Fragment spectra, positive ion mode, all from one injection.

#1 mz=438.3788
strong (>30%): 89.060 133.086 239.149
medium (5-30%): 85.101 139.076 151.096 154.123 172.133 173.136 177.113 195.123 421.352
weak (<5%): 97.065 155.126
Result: Ion C23H52NO6+, likely [M+NH4]+ of C23H48O6; structure open. Class: Organooxygen compounds. Confidence 0.95. Retention 11.2 min.
Candidates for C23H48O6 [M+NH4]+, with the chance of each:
  2-[2-[2-[2-(2-tridecoxyethoxy)ethoxy]ethoxy]ethoxy]ethanol, CCCCCCCCCCCCCOCCOCCOCCOCCOCCO 0.30
  none of these 0.70
Peak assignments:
  m/z 421.352 C23H49O6+ (loss of NH3)
  m/z 239.149 C10H23O6+ (loss of C13H29N)
  m/z 195.123 C8H19O5+
  m/z 172.133 C9H18NO2+
  m/z 154.123 C9H16NO+
  m/z 151.096 C6H15O4+
  m/z 139.076 C8H11O2+
  m/z 97.065 C6H9O+
  m/z 85.101 C6H13+

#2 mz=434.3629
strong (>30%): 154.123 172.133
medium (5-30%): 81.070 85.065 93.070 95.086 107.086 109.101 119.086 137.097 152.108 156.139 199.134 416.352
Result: Composition C27H48NO3+; not identified further. Confidence 0.99. Retention 11.3 min.
Peak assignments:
  m/z 416.352 C27H46NO2+ (loss of H2O)
  m/z 199.134 C11H19O3+
  m/z 172.133 C9H18NO2+
  m/z 156.139 C9H18NO+
  m/z 154.123 C9H16NO+
  m/z 152.108 C9H14NO+
  m/z 137.097 C9H13O+
  m/z 119.086 C9H11+
  m/z 109.101 C8H13+
  m/z 107.086 C8H11+
  m/z 95.086 C7H11+
  m/z 93.070 C7H9+
  m/z 85.065 C5H9O+
  m/z 81.070 C6H9+

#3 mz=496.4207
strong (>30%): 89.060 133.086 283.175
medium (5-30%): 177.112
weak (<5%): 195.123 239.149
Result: Ion C26H58NO7+, likely [M+NH4]+ of C26H54O7; structure open. Class: Organooxygen compounds. Confidence 0.92. Retention 11.3 min.
Candidates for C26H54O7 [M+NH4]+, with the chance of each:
  3,6,9,12,15,18-Hexaoxadotriacontan-1-ol, CCCCCCCCCCCCCCOCCOCCOCCOCCOCCOCCO 0.30
  CCCCCCCCCCCCC(C)OCCOCCOCCOCCOCCOCCO (in silico) 0.07
  none of these 0.63
Peak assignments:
  m/z 283.175 C12H27O7+
  m/z 239.149 C10H23O6+
  m/z 195.123 C8H19O5+

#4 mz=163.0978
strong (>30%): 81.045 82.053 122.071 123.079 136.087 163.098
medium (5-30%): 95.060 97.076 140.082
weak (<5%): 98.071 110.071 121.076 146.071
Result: Composition C8H11N4+; not identified further. Confidence 1.00. Retention 11.4 min.
Peak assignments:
  m/z 163.098 C8H11N4+ precursor
  m/z 136.087 C7H10N3+ (loss of HCN)
  m/z 123.079 C6H9N3+•
  m/z 122.071 C6H8N3+ (loss of C2H3N)
  m/z 97.076 C5H9N2+ (loss of C3H2N2)
  m/z 95.060 C5H7N2+ (loss of C3H4N2)
  m/z 81.045 C4H5N2+ (loss of C4H6N2)

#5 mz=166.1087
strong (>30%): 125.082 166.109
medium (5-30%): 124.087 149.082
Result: Composition C7H12N5+; not identified further. Confidence 1.00. Retention 11.5 min.
Peak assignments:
  m/z 166.109 C7H12N5+ precursor
  m/z 149.082 C7H9N4+ (loss of NH3)
  m/z 125.082 C5H9N4+ (loss of C2H3N)
  m/z 124.087 C6H10N3+ (loss of CH2N2)

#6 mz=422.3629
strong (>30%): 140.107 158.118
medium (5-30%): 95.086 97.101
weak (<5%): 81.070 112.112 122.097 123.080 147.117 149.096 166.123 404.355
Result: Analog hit: FA 18:1 amide of gamma-aminobutyric acid | [M+H]+ | delta +54.0470 | +C4H6. That gives C26H47NO3 ([M+H]+). The scaffold is a hypothesis. Retention 11.5 min.
Peak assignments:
  m/z 158.118 C8H16NO2+
  m/z 147.117 C11H15+
  m/z 140.107 C8H14NO+
  m/z 97.101 C7H13+
  m/z 95.086 C7H11+
  m/z 81.070 C6H9+

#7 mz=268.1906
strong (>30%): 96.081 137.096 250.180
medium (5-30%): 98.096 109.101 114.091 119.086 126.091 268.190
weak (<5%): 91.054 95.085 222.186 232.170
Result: Composition C15H26NO3+; not identified further. Confidence 1.00. Retention 11.5 min.
Peak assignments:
  m/z 268.190 C15H26NO3+ precursor
  m/z 250.180 C15H24NO2+ (loss of H2O)
  m/z 137.096 C9H13O+ (loss of C6H13NO2)
  m/z 126.091 C7H12NO+ (loss of C8H14O2)
  m/z 119.086 C9H11+ (loss of C6H15NO3)
  m/z 114.091 C6H12NO+ (loss of C9H14O2)
  m/z 109.101 C8H13+ (loss of C7H13NO3)
  m/z 98.096 C6H12N+ (loss of C9H14O3)
  m/z 96.081 C6H10N+ (loss of C9H16O3)

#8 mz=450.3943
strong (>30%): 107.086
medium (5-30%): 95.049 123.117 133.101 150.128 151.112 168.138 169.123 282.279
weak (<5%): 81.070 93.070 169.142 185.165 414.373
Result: Tentative composition C28H52NO3+. Confidence 0.81. Retention 11.5 min.
Peak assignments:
  m/z 414.373 C28H48NO+ (loss of 2 H2O)
  m/z 282.279 C18H36NO+ (loss of C10H16O2)
  m/z 169.123 C10H17O2+
  m/z 168.138 C10H18NO+
  m/z 151.112 C10H15O+
  m/z 150.128 C10H16N+
  m/z 133.101 C10H13+
  m/z 123.117 C9H15+
  m/z 107.086 C8H11+
  m/z 95.049 C6H7O+

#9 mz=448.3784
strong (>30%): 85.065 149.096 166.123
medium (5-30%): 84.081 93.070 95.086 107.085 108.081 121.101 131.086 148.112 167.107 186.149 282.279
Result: Composition C28H50NO3+; not identified further. Confidence 0.99. Retention 11.5 min.
Peak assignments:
  m/z 282.279 C18H36NO+ (loss of C10H14O2)
  m/z 186.149 C10H20NO2+
  m/z 167.107 C10H15O2+
  m/z 166.123 C10H16NO+
  m/z 149.096 C10H13O+
  m/z 148.112 C10H14N+
  m/z 131.086 C10H11+
  m/z 121.101 C9H13+
  m/z 108.081 C7H10N+
  m/z 107.085 C8H11+
  m/z 95.086 C7H11+
  m/z 93.070 C7H9+
  m/z 85.065 C5H9O+
  m/z 84.081 C5H10N+

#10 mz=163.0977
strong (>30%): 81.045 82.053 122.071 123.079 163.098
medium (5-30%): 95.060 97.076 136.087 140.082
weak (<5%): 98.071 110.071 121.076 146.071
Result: Composition C8H11N4+; not identified further. Confidence 1.00. Retention 11.6 min.
Peak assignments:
  m/z 163.098 C8H11N4+ precursor
  m/z 136.087 C7H10N3+ (loss of HCN)
  m/z 123.079 C6H9N3+•
  m/z 122.071 C6H8N3+ (loss of C2H3N)
  m/z 97.076 C5H9N2+ (loss of C3H2N2)
  m/z 95.060 C5H7N2+ (loss of C3H4N2)
  m/z 81.045 C4H5N2+ (loss of C4H6N2)

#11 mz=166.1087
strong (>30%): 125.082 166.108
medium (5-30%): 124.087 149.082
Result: Composition C7H12N5+; not identified further. Confidence 1.00. Retention 11.6 min.
Peak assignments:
  m/z 166.108 C7H12N5+ precursor
  m/z 149.082 C7H9N4+ (loss of NH3)
  m/z 125.082 C5H9N4+ (loss of C2H3N)
  m/z 124.087 C6H10N3+ (loss of CH2N2)

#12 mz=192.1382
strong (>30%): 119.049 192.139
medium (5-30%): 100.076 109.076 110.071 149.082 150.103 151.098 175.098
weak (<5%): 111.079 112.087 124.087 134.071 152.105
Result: Composition C12H18NO+; not identified further. Class: Benzene and substituted derivatives. Confidence 1.00. Retention 11.6 min.
Peak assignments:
  m/z 192.139 C12H18NO+ precursor
  m/z 119.049 C8H7O+ (loss of C4H11N)
  m/z 100.076 C5H10NO+ (loss of C7H8)

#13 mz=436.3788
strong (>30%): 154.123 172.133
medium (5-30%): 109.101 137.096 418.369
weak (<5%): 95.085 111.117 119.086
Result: Level 3: related to FA 18:1 amide of gamma-aminobutyric acid, with +C5H8 (+68.0626 Da). Ion C27H50NO3+, neutral C27H49NO3. The link is tentative. Retention 11.7 min.
Peak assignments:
  m/z 172.133 C9H18NO2+
  m/z 154.123 C9H16NO+
  m/z 137.096 C9H13O+
  m/z 109.101 C8H13+
  m/z 95.085 C7H11+

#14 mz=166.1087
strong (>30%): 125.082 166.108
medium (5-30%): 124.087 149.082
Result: Composition C7H12N5+; not identified further. Confidence 1.00. Retention 11.7 min.
Peak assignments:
  m/z 166.108 C7H12N5+ precursor
  m/z 149.082 C7H9N4+ (loss of NH3)
  m/z 125.082 C5H9N4+ (loss of C2H3N)
  m/z 124.087 C6H10N3+ (loss of CH2N2)

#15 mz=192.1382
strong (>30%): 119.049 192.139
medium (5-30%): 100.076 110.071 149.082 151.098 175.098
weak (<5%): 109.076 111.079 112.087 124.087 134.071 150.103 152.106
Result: Composition C12H18NO+; not identified further. Confidence 1.00. Retention 11.7 min.
Peak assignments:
  m/z 192.139 C12H18NO+ precursor
  m/z 119.049 C8H7O+ (loss of C4H11N)
  m/z 100.076 C5H10NO+ (loss of C7H8)

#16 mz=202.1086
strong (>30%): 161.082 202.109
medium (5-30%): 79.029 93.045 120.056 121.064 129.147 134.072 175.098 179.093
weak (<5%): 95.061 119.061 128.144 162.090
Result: Composition C10H12N5+; not identified further. Confidence 0.99. Retention 11.7 min.
Peak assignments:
  m/z 202.109 C10H12N5+ precursor
  m/z 175.098 C9H11N4+ (loss of HCN)
  m/z 161.082 C8H9N4+ (loss of C2H3N)
  m/z 134.072 C7H8N3+ (loss of C3H4N2)
  m/z 120.056 C6H6N3+ (loss of C4H6N2)
  m/z 93.045 C5H5N2+ (loss of C5H7N3)
  m/z 79.029 C4H3N2+ (loss of C6H9N3)

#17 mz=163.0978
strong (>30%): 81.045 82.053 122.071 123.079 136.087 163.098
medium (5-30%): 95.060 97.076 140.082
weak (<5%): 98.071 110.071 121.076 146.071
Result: Composition C8H11N4+; not identified further. Confidence 1.00. Retention 11.8 min.
Peak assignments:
  m/z 163.098 C8H11N4+ precursor
  m/z 136.087 C7H10N3+ (loss of HCN)
  m/z 123.079 C6H9N3+•
  m/z 122.071 C6H8N3+ (loss of C2H3N)
  m/z 121.076 C7H9N2+ (loss of CH2N2)
  m/z 97.076 C5H9N2+ (loss of C3H2N2)
  m/z 95.060 C5H7N2+ (loss of C3H4N2)
  m/z 81.045 C4H5N2+ (loss of C4H6N2)

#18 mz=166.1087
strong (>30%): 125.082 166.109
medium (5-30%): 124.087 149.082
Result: Composition C7H12N5+; not identified further. Confidence 1.00. Retention 11.8 min.
Peak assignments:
  m/z 166.109 C7H12N5+ precursor
  m/z 149.082 C7H9N4+ (loss of NH3)
  m/z 125.082 C5H9N4+ (loss of C2H3N)
  m/z 124.087 C6H10N3+ (loss of CH2N2)

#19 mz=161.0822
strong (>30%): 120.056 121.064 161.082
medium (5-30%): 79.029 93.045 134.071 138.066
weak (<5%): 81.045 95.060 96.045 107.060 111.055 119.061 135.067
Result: Composition C8H9N4+; not identified further. Confidence 1.00. Retention 11.8 min.
Peak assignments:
  m/z 161.082 C8H9N4+ precursor
  m/z 134.071 C7H8N3+ (loss of HCN)
  m/z 121.064 C6H7N3+•
  m/z 120.056 C6H6N3+ (loss of C2H3N)
  m/z 93.045 C5H5N2+ (loss of C3H4N2)
  m/z 79.029 C4H3N2+ (loss of C4H6N2)

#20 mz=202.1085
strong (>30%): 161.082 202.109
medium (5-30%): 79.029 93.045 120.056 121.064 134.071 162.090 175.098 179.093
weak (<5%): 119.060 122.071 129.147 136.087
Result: Composition C10H12N5+; not identified further. Confidence 0.99. Retention 11.8 min.
Peak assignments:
  m/z 202.109 C10H12N5+ precursor
  m/z 175.098 C9H11N4+ (loss of HCN)
  m/z 161.082 C8H9N4+ (loss of C2H3N)
  m/z 134.071 C7H8N3+ (loss of C3H4N2)
  m/z 120.056 C6H6N3+ (loss of C4H6N2)
  m/z 93.045 C5H5N2+ (loss of C5H7N3)
  m/z 79.029 C4H3N2+ (loss of C6H9N3)

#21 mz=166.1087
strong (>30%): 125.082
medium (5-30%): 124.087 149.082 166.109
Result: Composition C7H12N5+; not identified further. Confidence 1.00. Retention 11.9 min.
Peak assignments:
  m/z 166.109 C7H12N5+ precursor
  m/z 149.082 C7H9N4+ (loss of NH3)
  m/z 125.082 C5H9N4+ (loss of C2H3N)
  m/z 124.087 C6H10N3+ (loss of CH2N2)

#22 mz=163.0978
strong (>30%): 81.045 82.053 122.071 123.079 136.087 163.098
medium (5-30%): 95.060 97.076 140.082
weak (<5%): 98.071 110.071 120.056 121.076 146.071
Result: Composition C8H11N4+; not identified further. Confidence 1.00. Retention 11.9 min.
Peak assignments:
  m/z 163.098 C8H11N4+ precursor
  m/z 136.087 C7H10N3+ (loss of HCN)
  m/z 123.079 C6H9N3+•
  m/z 122.071 C6H8N3+ (loss of C2H3N)
  m/z 97.076 C5H9N2+ (loss of C3H2N2)
  m/z 95.060 C5H7N2+ (loss of C3H4N2)
  m/z 81.045 C4H5N2+ (loss of C4H6N2)

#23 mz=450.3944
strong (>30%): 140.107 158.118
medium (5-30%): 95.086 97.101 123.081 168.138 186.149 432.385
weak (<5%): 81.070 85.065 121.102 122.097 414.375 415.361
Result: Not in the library, but it fragments like FA 20:1 amide of gamma-aminobutyric acid offset by +54.0470 = +C4H6. That gives C28H51NO3 ([M+H]+). Treat the relationship as a lead only. Retention 11.9 min.
Peak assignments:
  m/z 158.118 C8H16NO2+
  m/z 140.107 C8H14NO+
  m/z 121.102 C9H13+
  m/z 97.101 C7H13+
  m/z 95.086 C7H11+
  m/z 81.070 C6H9+

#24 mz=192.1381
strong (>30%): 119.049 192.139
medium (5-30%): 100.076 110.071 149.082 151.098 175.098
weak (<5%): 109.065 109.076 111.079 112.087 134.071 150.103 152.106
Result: Composition C12H18NO+; not identified further. Class: Benzene and substituted derivatives. Confidence 1.00. Retention 11.9 min.
Peak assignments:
  m/z 192.139 C12H18NO+ precursor
  m/z 119.049 C8H7O+ (loss of C4H11N)
  m/z 100.076 C5H10NO+ (loss of C7H8)

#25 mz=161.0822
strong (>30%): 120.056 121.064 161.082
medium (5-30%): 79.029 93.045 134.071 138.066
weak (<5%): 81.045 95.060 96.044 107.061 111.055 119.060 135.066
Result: Composition C8H9N4+; not identified further. Confidence 1.00. Retention 11.9 min.
Peak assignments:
  m/z 161.082 C8H9N4+ precursor
  m/z 134.071 C7H8N3+ (loss of HCN)
  m/z 121.064 C6H7N3+•
  m/z 120.056 C6H6N3+ (loss of C2H3N)
  m/z 93.045 C5H5N2+ (loss of C3H4N2)
  m/z 79.029 C4H3N2+ (loss of C4H6N2)

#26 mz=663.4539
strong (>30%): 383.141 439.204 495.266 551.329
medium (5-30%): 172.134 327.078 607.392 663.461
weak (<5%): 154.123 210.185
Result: Putatively Tris(2,4-di-tert-butylphenyl)phosphate (C42H63O4P, [M+H]+): CC(C)(C)c1ccc(OP(=O)(Oc2ccc(C(C)(C)C)cc2C(C)(C)C)Oc2ccc(C(C)(C)C)cc2C(C)(C)C)c(C(C)(C)C)c1. Class: Organic acids and derivatives / Organic phosphoric acids and derivatives. Retention 11.9 min.
Peak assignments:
  m/z 663.461 C42H64O4P+ precursor
  m/z 607.392 C38H56O4P+ (loss of C4H8)
  m/z 551.329 C34H48O4P+ (loss of C8H16)
  m/z 495.266 C30H40O4P+ (loss of C12H24)
  m/z 439.204 C26H32O4P+
  m/z 383.141 C22H24O4P+

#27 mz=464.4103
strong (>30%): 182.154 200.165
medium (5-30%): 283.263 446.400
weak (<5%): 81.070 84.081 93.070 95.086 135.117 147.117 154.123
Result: Composition C29H54NO3+; not identified further. Confidence 0.91. Retention 11.9 min.
Peak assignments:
  m/z 446.400 C29H52NO2+ (loss of H2O)
  m/z 283.263 C18H35O2+ (loss of C11H19NO)
  m/z 200.165 C11H22NO2+
  m/z 182.154 C11H20NO+

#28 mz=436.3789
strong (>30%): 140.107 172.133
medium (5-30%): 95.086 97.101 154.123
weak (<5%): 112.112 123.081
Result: Ion C27H50NO3+, likely [M+H]+ of C27H49NO3; structure open. Confidence 0.97. Retention 11.9 min.
Peak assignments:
  m/z 172.133 C9H18NO2+
  m/z 154.123 C9H16NO+
  m/z 140.107 C8H14NO+
  m/z 97.101 C7H13+
  m/z 95.086 C7H11+

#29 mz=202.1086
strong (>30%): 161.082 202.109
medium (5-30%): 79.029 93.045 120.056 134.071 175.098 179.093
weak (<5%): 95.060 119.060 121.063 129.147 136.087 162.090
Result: Composition C10H12N5+; not identified further. Confidence 0.99. Retention 11.9 min.
Peak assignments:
  m/z 202.109 C10H12N5+ precursor
  m/z 175.098 C9H11N4+ (loss of HCN)
  m/z 161.082 C8H9N4+ (loss of C2H3N)
  m/z 134.071 C7H8N3+ (loss of C3H4N2)
  m/z 120.056 C6H6N3+ (loss of C4H6N2)
  m/z 93.045 C5H5N2+ (loss of C5H7N3)
  m/z 79.029 C4H3N2+ (loss of C6H9N3)

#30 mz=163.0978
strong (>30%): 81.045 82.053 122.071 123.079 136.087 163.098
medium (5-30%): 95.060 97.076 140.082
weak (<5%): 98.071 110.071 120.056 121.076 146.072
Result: Composition C8H11N4+; not identified further. Confidence 1.00. Retention 12.0 min.
Peak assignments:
  m/z 163.098 C8H11N4+ precursor
  m/z 136.087 C7H10N3+ (loss of HCN)
  m/z 123.079 C6H9N3+•
  m/z 122.071 C6H8N3+ (loss of C2H3N)
  m/z 97.076 C5H9N2+ (loss of C3H2N2)
  m/z 95.060 C5H7N2+ (loss of C3H4N2)
  m/z 81.045 C4H5N2+ (loss of C4H6N2)

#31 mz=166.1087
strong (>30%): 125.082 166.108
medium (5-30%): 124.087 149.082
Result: Composition C7H12N5+; not identified further. Confidence 1.00. Retention 12.0 min.
Peak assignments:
  m/z 166.108 C7H12N5+ precursor
  m/z 149.082 C7H9N4+ (loss of NH3)
  m/z 125.082 C5H9N4+ (loss of C2H3N)
  m/z 124.087 C6H10N3+ (loss of CH2N2)

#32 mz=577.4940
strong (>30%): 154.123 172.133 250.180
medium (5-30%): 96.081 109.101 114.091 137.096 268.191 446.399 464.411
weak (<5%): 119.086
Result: The ion is best explained as C35H65N2O4+. Retention 12.0 min.
Peak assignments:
  m/z 464.411 C29H54NO3+ (loss of C6H11NO)
  m/z 446.399 C29H52NO2+ (loss of C6H13NO2)
  m/z 268.191 C15H26NO3+
  m/z 250.180 C15H24NO2+
  m/z 172.133 C9H18NO2+
  m/z 154.123 C9H16NO+
  m/z 137.096 C9H13O+
  m/z 114.091 C6H12NO+
  m/z 109.101 C8H13+
  m/z 96.081 C6H10N+

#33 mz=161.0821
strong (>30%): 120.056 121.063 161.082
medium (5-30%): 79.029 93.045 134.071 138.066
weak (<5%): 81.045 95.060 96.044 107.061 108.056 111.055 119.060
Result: Composition C8H9N4+; not identified further. Confidence 1.00. Retention 12.0 min.
Peak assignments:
  m/z 161.082 C8H9N4+ precursor
  m/z 134.071 C7H8N3+ (loss of HCN)
  m/z 121.063 C6H7N3+•
  m/z 120.056 C6H6N3+ (loss of C2H3N)
  m/z 119.060 C7H7N2+ (loss of CH2N2)
  m/z 95.060 C5H7N2+ (loss of C3H2N2)
  m/z 93.045 C5H5N2+ (loss of C3H4N2)
  m/z 79.029 C4H3N2+ (loss of C4H6N2)

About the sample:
Source given for the study: environmental samples
Instrument: Q Exactive
Study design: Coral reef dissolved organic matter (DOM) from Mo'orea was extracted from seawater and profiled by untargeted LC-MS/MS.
Material: seawater DOM (PPL extract)
Setting: coral reef, Mo'orea
Method: Q Exactive LC-MS/MS, PPL extract
Data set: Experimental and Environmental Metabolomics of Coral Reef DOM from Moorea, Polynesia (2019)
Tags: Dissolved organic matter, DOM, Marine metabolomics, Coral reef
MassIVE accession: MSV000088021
